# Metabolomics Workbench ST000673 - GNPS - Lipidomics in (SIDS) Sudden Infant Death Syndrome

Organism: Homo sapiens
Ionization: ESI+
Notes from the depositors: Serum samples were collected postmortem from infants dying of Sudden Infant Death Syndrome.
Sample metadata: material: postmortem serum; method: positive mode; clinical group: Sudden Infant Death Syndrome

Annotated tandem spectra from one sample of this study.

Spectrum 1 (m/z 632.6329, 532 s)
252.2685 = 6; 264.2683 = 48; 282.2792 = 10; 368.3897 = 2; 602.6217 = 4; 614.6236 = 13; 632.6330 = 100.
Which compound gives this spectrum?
Main product ions: 614.6236 C42H80NO+, 282.2792 C18H36NO+, 264.2683 C18H34N+, 252.2685 C17H34N+. Composition C42H82NO2+; not identified further.

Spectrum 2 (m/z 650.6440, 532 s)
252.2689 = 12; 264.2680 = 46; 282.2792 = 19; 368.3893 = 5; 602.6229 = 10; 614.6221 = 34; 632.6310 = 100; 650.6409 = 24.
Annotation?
Head-group and chain ions give ceramide: Cer 18:1;O2/24:0, C42H83NO3, [M+H]+. Double-bond positions are not determined.

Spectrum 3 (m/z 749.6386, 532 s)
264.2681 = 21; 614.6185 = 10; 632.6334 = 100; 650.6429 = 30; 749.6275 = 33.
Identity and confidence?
Unassigned.

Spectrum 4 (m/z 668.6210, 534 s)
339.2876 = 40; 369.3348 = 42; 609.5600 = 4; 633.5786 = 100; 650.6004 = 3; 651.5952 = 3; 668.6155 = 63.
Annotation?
diacylglycerol; DG 18:1_20:0; C41H78O5; [M+NH4]+.

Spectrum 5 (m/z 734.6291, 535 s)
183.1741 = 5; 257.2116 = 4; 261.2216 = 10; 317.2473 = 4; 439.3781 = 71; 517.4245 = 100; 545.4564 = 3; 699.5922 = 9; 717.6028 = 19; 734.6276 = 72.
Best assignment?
Level 3: TG 42:3 | C45H80O6 | [M+NH4]+.

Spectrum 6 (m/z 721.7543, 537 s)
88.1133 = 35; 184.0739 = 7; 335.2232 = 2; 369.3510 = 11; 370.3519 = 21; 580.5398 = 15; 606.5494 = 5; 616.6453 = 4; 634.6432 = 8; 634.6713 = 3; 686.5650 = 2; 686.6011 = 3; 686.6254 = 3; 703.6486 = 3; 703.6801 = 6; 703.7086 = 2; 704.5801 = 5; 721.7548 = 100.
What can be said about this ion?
Not annotated.

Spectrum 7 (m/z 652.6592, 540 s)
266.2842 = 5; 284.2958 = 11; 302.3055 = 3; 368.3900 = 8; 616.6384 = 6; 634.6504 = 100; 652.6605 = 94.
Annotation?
Cer 42:0;O2, C42H85NO3, [M+H]+ (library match). Only the total of carbons and double bonds is known.

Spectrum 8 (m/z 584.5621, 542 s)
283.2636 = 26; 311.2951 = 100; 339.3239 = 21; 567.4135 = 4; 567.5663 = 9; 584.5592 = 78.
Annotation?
Likely formula C36H70O4 ([M+NH4]+, ion C36H74NO4+).

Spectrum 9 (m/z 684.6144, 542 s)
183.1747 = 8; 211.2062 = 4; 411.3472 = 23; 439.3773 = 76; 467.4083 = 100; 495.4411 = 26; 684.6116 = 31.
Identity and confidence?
Fragments: 467.4083 C29H55O4+, 439.3773 C27H51O4+. Lipid: TG 38:0 (C41H78O6, [M+NH4]+). Only the total of carbons and double bonds is known.

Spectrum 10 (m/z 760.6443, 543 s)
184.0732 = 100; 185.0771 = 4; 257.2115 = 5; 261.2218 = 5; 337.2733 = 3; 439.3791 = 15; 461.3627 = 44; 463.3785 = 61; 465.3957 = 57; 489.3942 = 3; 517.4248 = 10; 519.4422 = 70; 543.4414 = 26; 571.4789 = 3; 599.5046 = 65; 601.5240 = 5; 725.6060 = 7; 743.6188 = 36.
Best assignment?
Assigned ions: 743.6188 C47H83O6+, 599.5046 C39H67O4+, 519.4422 C33H59O4+, 465.3957 C29H53O4+, 463.3785 C29H51O4+, 461.3627 C29H49O4+. Lipid: TG 44:4 (C47H82O6, [M+NH4]+). Only the total of carbons and double bonds is known.

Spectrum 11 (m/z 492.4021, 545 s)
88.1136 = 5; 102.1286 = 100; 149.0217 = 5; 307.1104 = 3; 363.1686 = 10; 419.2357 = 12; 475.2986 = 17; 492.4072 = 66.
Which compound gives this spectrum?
No annotation.

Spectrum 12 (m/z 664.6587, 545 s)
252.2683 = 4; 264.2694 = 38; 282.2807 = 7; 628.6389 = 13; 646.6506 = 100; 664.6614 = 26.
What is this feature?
ceramide; Cer 18:1;O2/25:0; C43H85NO3; [M+H]+. Double-bond positions are not determined.

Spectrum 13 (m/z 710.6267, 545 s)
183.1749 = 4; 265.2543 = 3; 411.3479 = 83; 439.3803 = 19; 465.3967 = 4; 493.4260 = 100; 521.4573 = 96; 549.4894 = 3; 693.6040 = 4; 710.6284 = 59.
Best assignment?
triacylglycerol; TG 40:1; C43H80O6; [M+NH4]+.

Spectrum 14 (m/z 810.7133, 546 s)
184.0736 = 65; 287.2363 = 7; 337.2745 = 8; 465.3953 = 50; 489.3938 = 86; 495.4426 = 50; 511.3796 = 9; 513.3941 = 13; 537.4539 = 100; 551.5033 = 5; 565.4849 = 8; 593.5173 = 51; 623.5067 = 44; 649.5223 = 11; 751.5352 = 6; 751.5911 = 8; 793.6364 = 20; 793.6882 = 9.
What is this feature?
No confident match or formula.

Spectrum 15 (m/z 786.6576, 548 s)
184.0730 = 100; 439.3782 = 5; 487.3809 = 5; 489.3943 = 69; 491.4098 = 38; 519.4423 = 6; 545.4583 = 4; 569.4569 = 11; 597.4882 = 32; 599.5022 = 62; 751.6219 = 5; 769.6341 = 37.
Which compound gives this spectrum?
Lipid: TG 46:5 (C49H84O6, [M+NH4]+). Sum composition; the individual chains are not resolved.

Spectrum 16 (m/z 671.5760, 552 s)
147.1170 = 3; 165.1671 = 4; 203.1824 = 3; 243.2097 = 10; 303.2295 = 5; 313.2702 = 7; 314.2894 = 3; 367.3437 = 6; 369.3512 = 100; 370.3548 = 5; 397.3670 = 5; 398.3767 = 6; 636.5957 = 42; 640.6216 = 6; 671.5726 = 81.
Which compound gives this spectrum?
No annotation.

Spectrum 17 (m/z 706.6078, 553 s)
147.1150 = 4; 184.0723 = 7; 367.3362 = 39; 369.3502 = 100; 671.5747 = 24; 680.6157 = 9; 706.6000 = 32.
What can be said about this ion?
Main product ions: 671.5747 C47H75O2+, 369.3502 C27H45+, 367.3362 C27H43+. [M+NH4]+ of CE 20:4;O, C47H76O3.

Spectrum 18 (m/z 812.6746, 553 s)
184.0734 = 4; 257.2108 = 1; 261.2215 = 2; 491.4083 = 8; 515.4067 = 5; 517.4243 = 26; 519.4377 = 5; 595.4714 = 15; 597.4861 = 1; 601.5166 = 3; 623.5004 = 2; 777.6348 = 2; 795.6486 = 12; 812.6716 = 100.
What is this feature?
Assigned ions: 795.6486 C51H87O6+, 601.5166 C39H69O4+, 595.4714 C39H63O4+, 517.4243 C33H57O4+, 491.4083 C31H55O4+, 261.2215 C18H29O+. [M+NH4]+ of TG 48:6, C51H86O6 (rule-based lipid annotation). Only the total of carbons and double bonds is known.

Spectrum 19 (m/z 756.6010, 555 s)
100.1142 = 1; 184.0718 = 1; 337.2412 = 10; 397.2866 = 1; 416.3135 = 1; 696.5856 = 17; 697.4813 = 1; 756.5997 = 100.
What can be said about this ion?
Not annotated.

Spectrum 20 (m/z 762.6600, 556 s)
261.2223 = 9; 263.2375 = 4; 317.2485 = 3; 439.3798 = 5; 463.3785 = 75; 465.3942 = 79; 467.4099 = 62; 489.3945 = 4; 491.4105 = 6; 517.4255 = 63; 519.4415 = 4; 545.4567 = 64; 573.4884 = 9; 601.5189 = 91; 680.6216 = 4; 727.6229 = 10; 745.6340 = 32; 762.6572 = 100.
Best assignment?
[M+NH4]+ of TG 44:3, C47H84O6 (rule-based lipid annotation).

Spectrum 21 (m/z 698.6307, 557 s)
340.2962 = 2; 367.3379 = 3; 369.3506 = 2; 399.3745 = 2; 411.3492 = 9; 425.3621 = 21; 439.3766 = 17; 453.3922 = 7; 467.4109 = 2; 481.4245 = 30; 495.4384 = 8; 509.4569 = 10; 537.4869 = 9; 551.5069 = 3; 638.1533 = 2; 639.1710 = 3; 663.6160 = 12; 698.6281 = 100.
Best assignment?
Fragments: 481.4245 C30H57O4+, 425.3621 C26H49O4+. Composition C42H84NO6+; not identified further.

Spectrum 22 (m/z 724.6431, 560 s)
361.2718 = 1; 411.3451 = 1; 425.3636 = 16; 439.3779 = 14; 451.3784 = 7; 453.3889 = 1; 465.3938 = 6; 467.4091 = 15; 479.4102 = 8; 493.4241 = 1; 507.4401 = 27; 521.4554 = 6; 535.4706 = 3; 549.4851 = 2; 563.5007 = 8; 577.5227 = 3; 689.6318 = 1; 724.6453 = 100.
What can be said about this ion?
Assigned ions: 507.4401 C32H59O4+, 467.4091 C29H55O4+, 425.3636 C26H49O4+. triacylglycerol; TG 41:1; C44H82O6; [M+NH4]+. Only the total of carbons and double bonds is known.

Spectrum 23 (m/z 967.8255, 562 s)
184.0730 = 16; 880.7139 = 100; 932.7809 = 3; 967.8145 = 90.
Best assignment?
No confident match or formula.

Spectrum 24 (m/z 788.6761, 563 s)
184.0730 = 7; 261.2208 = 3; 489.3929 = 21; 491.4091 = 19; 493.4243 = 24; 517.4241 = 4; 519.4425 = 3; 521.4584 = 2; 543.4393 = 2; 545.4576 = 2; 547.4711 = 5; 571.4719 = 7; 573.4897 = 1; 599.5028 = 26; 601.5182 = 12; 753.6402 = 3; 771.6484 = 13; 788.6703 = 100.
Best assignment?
Level 3: TG 46:4 | C49H86O6 | [M+NH4]+. Only the total of carbons and double bonds is known.

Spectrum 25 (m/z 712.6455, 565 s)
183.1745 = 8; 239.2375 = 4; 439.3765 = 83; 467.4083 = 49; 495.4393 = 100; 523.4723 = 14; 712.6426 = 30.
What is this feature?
Level 3: TG 40:0 | C43H82O6 | [M+NH4]+. Only the total of carbons and double bonds is known.

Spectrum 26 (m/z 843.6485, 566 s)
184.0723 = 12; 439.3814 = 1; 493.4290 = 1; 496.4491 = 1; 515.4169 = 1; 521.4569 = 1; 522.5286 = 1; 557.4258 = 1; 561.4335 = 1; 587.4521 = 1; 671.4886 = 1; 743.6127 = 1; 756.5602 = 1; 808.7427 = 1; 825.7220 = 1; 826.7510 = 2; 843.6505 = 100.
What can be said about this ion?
Unassigned.

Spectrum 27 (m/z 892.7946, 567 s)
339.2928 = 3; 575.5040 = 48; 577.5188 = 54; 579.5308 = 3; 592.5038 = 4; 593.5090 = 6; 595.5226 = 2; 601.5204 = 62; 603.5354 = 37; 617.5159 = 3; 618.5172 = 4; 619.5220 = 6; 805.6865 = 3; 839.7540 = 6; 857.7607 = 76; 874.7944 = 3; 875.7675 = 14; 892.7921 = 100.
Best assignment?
Likely formula C55H102O7 ([M+NH4]+, ion C55H106NO7+). Likely class: Glycerolipids.

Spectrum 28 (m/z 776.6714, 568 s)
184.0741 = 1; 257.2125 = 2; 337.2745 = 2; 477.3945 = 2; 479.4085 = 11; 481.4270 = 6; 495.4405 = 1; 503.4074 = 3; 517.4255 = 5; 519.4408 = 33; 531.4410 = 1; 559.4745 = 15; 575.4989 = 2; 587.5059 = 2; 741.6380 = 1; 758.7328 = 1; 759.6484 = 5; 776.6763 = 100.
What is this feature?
Fragment formulas: 559.4745 C36H63O4+, 519.4408 C33H59O4+, 479.4085 C30H55O4+. triacylglycerol; TG 45:3; C48H86O6; [M+NH4]+. Sum composition; the individual chains are not resolved.

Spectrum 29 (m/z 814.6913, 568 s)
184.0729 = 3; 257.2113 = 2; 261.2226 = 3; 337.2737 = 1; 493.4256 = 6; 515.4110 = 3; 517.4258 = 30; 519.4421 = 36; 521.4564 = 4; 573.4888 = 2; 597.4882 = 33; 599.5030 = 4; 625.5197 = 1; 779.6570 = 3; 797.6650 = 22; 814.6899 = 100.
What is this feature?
Level 3: TG 48:5 | C51H88O6 | [M+NH4]+.
